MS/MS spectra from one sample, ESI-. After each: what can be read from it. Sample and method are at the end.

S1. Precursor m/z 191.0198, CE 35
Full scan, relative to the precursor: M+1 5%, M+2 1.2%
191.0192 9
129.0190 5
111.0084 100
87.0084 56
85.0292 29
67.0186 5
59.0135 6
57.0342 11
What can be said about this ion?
C6H8O7, seen as [M-H]-. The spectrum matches Citric acid, O=C(O)CC(O)(CC(=O)O)C(=O)O (MSI level 2). Compound class: Organic acids and derivatives / Carboxylic acids and derivatives. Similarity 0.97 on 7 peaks. It comes off at 791 s.
Peak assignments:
  57.0342 = C3H5O- loss of C3H2O6
  59.0135 = C2H3O2- acetate or sugar cross-ring ion
  67.0186 = C4H3O- loss of C2H4O6
  85.0292 = C4H5O2- loss of C2H2O5
  87.0084 = C3H3O3- loss of C3H4O4
  111.0084 = C5H3O3- loss of CH4O4
  129.0190 = C5H5O4- loss of CH2O3
  191.0192 = C6H7O7- precursor

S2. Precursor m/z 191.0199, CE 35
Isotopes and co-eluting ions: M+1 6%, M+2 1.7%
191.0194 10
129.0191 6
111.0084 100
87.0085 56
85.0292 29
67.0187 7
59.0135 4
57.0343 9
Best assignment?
Neutral formula C6H8O7 ([M-H]-); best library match Citric acid, SMILES O=C(O)CC(O)(CC(=O)O)C(=O)O. A positional isomer or stereoisomer could give the same spectrum. Belongs to Carboxylic acids and derivatives. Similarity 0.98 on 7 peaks. It comes off at 796 s.
Peak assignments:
  57.0343 = C3H5O- loss of C3H2O6
  59.0135 = C2H3O2- acetate or sugar cross-ring ion
  67.0187 = C4H3O- loss of C2H4O6
  85.0292 = C4H5O2- loss of C2H2O5
  87.0085 = C3H3O3- loss of C3H4O4
  111.0084 = C5H3O3- loss of CH4O4
  129.0191 = C5H5O4- loss of CH2O3
  191.0194 = C6H7O7- precursor

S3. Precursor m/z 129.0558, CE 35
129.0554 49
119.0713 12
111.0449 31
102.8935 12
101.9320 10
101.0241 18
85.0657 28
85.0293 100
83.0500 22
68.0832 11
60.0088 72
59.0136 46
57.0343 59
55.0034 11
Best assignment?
Ion formula C6H9O3-; adduct and structure open. (p = 1.00). It comes off at 791 s.
Peak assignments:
  57.0343 = C3H5O- loss of C3H4O2
  59.0136 = C2H3O2- loss of C4H6O
  83.0500 = C5H7O- loss of CH2O2
  85.0293 = C4H5O2- loss of C2H4O
  85.0657 = C5H9O- loss of CO2
  101.0241 = C4H5O3- loss of C2H4
  111.0449 = C6H7O2- loss of H2O
  129.0554 = C6H9O3- precursor

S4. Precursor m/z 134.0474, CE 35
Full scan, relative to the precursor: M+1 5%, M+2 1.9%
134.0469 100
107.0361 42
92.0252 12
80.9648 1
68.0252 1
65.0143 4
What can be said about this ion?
C5H5N5, seen as [M-H]-; assigned to Adenine, Nc1nc[nH]c2ncnc1-2. (p = 0.95). It comes off at 789 s.
Peak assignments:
  65.0143 = C3HN2- loss of C2H3N3
  92.0252 = C4H2N3- loss of CH2N2
  107.0361 = C4H3N4- loss of HCN
  134.0469 = C5H4N5- precursor
Candidates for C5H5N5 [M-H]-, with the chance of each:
  Adenine, Nc1nc[nH]c2ncnc1-2: 0.95
  not listed: 0.05

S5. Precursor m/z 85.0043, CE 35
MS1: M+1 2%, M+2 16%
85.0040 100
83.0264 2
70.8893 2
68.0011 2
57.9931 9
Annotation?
C2HN2O2-; most likely C2H2N2O2 as [M-H]-. No structure assigned. (p = 0.99). It comes off at 792 s.
Peak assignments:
  57.9931 = CNO2- loss of HCN
  68.0011 = C2N2O-•
  85.0040 = C2HN2O2- precursor
Candidates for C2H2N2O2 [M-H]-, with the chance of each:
  1-cyano-N-hydroxyformamide, N#CC(=O)NO: 0.30
  Furoxan, [O-][n+]1ccno1: 0.10
  not listed: 0.60

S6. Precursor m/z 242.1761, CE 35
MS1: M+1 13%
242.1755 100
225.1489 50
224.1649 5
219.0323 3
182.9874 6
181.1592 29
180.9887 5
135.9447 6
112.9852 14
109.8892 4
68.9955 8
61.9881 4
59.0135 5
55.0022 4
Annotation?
C13H24NO3-; most likely C13H25NO3 as [M-H]-. No structure assigned. Likely class: Fatty Acyls. (p = 0.99). It comes off at 792 s.
Peak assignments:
  59.0135 = C2H3O2- loss of C11H21NO
  181.1592 = C12H21O- loss of CH3NO2
  224.1649 = C13H22NO2- loss of H2O
  225.1489 = C13H21O3- loss of NH3
  242.1755 = C13H24NO3- precursor
Candidates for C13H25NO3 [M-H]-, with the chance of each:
  13-amino-13-oxotridecanoic acid, NC(=O)CCCCCCCCCCCC(=O)O (in silico): 0.18
  not listed: 0.82

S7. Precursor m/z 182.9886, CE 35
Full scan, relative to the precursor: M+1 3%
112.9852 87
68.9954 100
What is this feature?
Ion formula C3HF6O2-; adduct and structure open. (p = 0.95). It comes off at 790 s.
Peak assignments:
  68.9954 = CF3- loss of C2HF3O2
  112.9852 = C2F3O2- loss of CHF3

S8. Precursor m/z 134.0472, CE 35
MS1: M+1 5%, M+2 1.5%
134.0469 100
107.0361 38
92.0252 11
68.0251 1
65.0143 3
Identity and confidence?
C5H5N5, seen as [M-H]-; assigned to Adenine, Nc1nc[nH]c2ncnc1-2. (p = 0.95). It comes off at 793 s.
Peak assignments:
  65.0143 = C3HN2- loss of C2H3N3
  92.0252 = C4H2N3- loss of CH2N2
  107.0361 = C4H3N4- loss of HCN
  134.0469 = C5H4N5- precursor
Candidates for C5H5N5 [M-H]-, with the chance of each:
  Adenine, Nc1nc[nH]c2ncnc1-2: 0.95
  not listed: 0.05

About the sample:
Source: Homo sapiens
Mass spectrometer: Thermo Orbitrap Fusion Lumos Tribrid
Study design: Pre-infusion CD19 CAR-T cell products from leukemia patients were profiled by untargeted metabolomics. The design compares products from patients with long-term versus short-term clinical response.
Clinical group: leukemia
Material: pre-infusion CD19 CAR-T cells
Method: HILIC negative mode
This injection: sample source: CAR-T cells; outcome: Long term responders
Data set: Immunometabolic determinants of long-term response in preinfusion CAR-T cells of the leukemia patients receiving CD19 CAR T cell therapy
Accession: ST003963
